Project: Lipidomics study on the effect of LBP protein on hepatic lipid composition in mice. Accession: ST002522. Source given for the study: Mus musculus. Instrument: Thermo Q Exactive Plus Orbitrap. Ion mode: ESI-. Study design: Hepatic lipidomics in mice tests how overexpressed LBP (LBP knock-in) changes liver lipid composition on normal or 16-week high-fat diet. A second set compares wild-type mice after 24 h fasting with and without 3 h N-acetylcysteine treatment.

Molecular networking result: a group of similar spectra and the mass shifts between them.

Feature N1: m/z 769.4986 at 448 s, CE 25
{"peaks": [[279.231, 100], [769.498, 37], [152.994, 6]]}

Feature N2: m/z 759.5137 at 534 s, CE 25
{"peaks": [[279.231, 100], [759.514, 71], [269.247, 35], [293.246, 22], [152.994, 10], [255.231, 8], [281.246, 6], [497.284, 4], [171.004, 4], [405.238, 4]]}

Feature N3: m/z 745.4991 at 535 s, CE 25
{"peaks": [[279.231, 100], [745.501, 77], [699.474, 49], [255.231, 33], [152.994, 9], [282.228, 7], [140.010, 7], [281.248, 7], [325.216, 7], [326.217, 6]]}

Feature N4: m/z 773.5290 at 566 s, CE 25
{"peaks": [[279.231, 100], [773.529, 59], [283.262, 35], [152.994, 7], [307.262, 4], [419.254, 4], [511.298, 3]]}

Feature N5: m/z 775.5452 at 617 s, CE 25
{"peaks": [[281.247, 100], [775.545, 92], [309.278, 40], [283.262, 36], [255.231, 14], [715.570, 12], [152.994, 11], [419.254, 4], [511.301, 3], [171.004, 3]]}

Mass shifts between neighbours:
N4 - N2: 14.015 (+CH2)
N5 - N4: 2.016 (+H2)
N4 - N1: 4.030 (+H4)
N4 - N3: 28.030 (+C2H4)

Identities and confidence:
N4: Head-group and chain ions give phosphatidylglycerol (or its isomer BMP): PG 18:0_18:2, C42H79O10P, [M-H]-.
N2: phosphatidylglycerol (or its isomer BMP); PG 17:0_18:2; C41H77O10P; [M-H]-.
N5: Fragments are those of a phosphatidylglycerol (or its isomer BMP). Mass fits PG 36:1, C42H81O10P, as [M-H]-. Sum composition; the individual chains are not resolved.
N1: phosphatidylglycerol (or its isomer BMP); PG 18:2_18:2; C42H75O10P; [M-H]-.
N3: [M-H]- of PG 16:0_18:2, C40H75O10P (rule-based lipid annotation). Chain lengths come from the fragments; sn-positions and double-bond positions are open.
